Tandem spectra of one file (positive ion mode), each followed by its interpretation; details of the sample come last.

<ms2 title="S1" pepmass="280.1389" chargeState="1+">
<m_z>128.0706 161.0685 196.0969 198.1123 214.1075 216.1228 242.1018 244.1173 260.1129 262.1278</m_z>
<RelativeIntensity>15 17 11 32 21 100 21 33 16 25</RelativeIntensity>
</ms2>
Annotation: Fragment formulas: 262.1278 C11H20NO6+, 244.1173 C11H18NO5+, 216.1228 C10H18NO4+, 198.1123 C10H16NO3+. Ion C11H22NO7+, likely [M+H]+ of C11H21NO7; structure open. Class: Carboxylic acids and derivatives. Confidence 0.97. Elutes at 0.3 min.
Possible structures for C11H21NO7 [M+H]+ (probability): CC(C)C(NCC(=O)C(O)C(O)C(O)CO)C(=O)O (0.22); N-(1-Deoxy-1-fructosyl)valine, CC(C)C(NCC1(O)OC(CO)C(O)C1O)C(=O)O (0.20); N-(1-deoxy-fructopyranos-1-yl)-valine betaine, CC(C)C(NCC1(O)OCC(O)C(O)C1O)C(=O)O (0.19); CC(C)C(NC(C=O)C(O)C(O)C(O)CO)C(=O)O (0.08); not listed (0.31)

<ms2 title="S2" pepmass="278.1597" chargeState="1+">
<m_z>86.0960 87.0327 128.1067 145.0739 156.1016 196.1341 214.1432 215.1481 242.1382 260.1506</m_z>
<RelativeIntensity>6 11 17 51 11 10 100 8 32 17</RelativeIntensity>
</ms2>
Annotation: Ion C12H24NO6+, likely [M+H]+ of C12H23NO6; structure open. Confidence 0.99. Elutes at 0.5 min.

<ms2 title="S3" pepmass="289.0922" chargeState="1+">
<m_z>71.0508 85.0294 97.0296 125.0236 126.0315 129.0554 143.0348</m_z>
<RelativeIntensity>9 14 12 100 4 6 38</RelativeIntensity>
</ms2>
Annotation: Ion C12H17O8+, likely [M+H]+ of C12H16O8; structure open. Confidence 0.98. Elutes at 0.7 min.

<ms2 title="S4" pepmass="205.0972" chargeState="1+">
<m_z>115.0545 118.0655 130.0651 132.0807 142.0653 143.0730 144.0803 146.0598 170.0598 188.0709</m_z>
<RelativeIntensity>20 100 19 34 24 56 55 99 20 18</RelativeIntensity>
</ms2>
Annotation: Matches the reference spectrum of Tryptophan. Formula C11H12N2O2, ion [M+H]+, structure NC(Cc1c[nH]c2ccccc12)C(=O)O. Belongs to Indoles and derivatives. Elutes at 1.0 min.

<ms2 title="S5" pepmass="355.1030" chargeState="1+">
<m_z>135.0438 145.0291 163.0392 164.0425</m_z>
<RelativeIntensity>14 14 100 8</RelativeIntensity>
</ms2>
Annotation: [M+H]+, C16H18O9, O=C(C=Cc1ccc(O)c(O)c1)OC1CC(O)(C(=O)O)CC(O)C1O, Chlorogenic Acid [level 2] Alternative with the same formula: Cryptochlorogenic acid (O=C(C=Cc1ccc(O)c(O)c1)OC1C(O)CC(O)(C(=O)O)CC1O). Belongs to Organic oxygen compounds / Organooxygen compounds. Elutes at 1.0 min.

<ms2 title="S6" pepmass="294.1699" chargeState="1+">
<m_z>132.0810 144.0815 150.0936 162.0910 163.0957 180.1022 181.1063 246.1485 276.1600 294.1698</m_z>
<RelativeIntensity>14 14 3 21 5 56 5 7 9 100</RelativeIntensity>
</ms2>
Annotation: The ion is C16H24NO4+. Confidence 0.98. Elutes at 1.8 min.

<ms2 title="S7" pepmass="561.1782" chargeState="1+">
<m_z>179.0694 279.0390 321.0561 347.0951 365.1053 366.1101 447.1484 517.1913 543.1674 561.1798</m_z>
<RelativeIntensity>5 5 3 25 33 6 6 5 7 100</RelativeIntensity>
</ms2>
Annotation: Ion C22H34NaO15+, likely [M+Na]+ of C22H34O15; structure open. Class: Prenol lipids. Confidence 0.98. Elutes at 2.1 min.

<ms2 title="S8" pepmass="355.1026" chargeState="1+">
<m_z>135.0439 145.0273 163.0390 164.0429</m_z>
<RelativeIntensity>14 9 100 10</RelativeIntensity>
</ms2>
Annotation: Characteristic ions: 163.0390 caffeoyl acylium. [M+H]+ of Chlorogenic Acid (C16H18O9); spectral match. O=C(C=Cc1ccc(O)c(O)c1)OC1CC(O)(C(=O)O)CC(O)C1O The spectrum does not separate it from Cryptochlorogenic acid (O=C(C=Cc1ccc(O)c(O)c1)OC1C(O)CC(O)(C(=O)O)CC1O). Compound class: Organooxygen compounds. Elutes at 2.2 min.

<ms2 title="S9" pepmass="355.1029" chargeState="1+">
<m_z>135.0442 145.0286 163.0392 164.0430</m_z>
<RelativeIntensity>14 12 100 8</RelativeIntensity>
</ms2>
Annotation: Diagnostic: 163.0392 caffeoyl acylium. Putatively Chlorogenic Acid (C16H18O9, [M+H]+): Oc1cc(C=CC(=O)OC2CC(O)(C(=O)O)CC(O)C2O)ccc1O Could also be Cryptochlorogenic acid (O=C(C=Cc1ccc(O)c(O)c1)OC1C(O)CC(O)(C(=O)O)CC1O). Belongs to Organic oxygen compounds > Organooxygen compounds. Elutes at 2.2 min.

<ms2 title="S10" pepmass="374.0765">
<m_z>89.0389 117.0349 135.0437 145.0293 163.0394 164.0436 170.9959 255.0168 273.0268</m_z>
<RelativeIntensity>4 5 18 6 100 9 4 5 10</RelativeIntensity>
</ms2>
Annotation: Unassigned. Elutes at 2.2 min.

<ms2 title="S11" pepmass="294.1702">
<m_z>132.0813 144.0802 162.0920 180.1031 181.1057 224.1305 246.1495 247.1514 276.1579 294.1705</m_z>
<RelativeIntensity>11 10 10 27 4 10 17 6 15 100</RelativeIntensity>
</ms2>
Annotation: No confident match or formula. Elutes at 2.4 min.

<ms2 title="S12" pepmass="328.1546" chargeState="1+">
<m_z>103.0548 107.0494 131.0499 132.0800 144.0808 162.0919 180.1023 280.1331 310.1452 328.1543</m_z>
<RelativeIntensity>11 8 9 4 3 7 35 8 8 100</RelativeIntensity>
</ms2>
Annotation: The ion is C19H22NO4+. Confidence 1.00. Elutes at 3.0 min.

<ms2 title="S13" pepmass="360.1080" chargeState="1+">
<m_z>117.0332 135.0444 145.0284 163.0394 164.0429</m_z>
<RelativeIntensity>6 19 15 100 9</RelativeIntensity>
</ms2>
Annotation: Main product ions: 163.0394 C9H7O3+, 135.0444 C8H7O2+. The ion is C18H18NO7+. Class: Carboxylic acids and derivatives. Confidence 1.00. Elutes at 3.2 min.

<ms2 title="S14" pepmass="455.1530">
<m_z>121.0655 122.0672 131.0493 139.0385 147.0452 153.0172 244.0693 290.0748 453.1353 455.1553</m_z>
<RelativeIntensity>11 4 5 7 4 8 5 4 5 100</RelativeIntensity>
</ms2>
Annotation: Not annotated. Elutes at 3.3 min.

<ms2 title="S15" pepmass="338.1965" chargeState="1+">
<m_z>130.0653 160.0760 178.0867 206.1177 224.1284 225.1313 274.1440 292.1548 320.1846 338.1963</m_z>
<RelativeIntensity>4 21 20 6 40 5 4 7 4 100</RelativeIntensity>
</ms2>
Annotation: The ion is C18H28NO5+. Confidence 0.98. Elutes at 3.3 min.

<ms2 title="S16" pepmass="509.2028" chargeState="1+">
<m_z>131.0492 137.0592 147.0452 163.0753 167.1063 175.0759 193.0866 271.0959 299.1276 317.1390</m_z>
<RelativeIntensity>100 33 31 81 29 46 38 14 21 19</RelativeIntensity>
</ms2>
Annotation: The ion is C25H33O11+. Confidence 1.00. Elutes at 3.4 min.

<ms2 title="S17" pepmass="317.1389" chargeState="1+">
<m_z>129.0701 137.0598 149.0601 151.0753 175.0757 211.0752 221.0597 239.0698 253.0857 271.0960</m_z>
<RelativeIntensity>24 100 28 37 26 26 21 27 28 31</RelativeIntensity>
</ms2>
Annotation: Fragments: 271.0960 C16H15O4+, 253.0857 C16H13O3+, 151.0753 C9H11O2+, 137.0598 C8H9O2+. Level 3: related to the [M+H-H2O]+ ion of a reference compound, CC(=O)OC1CCC(C)C2(C)C(OC(C)=O)c3c(C)coc3C(=O)C12, with -CH2 (-14.0157 Da). Ion formula C18H21O5+. Treat the relationship as a lead only. Elutes at 3.5 min.

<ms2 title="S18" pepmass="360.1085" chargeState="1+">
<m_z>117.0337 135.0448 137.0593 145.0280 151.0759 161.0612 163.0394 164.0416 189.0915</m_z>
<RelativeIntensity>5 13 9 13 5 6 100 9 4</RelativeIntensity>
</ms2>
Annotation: The ion is C18H18NO7+. Class: Carboxylic acids and derivatives. Confidence 1.00. Elutes at 3.5 min.

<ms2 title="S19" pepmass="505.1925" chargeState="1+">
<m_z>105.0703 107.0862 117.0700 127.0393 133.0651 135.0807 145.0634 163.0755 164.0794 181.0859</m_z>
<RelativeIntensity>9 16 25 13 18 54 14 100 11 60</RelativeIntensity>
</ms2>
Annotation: The ion is C22H33O13+. Confidence 0.98. Elutes at 3.6 min.

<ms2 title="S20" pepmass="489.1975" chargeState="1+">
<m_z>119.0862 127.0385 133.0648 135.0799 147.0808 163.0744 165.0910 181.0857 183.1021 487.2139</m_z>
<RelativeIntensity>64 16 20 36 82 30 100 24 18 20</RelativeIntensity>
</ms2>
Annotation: Main product ions: 165.0910 C10H13O2+, 147.0808 C10H11O+, 135.0799 C9H11O+, 119.0862 C9H11+. The ion is C22H33O12+. Confidence 0.97. Elutes at 3.7 min.

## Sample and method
Source given for the study: food fermentation metagenome
Acquired on: maXis
Study design: Global FoodOmics study of food samples including chocolate, tea, egg, dairy and others from a plate of fermented or ethanol-extracted foods. Runs are different food items analysed by LC-MS/MS, plus solvent blanks and standards. The design is a survey of food types rather than a treatment comparison.
Extract: ethanol
Material: plant
Method: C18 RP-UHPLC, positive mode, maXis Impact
Food item: relief tonics
Title: GFOP - Food - Plate6 chocolate tea egg
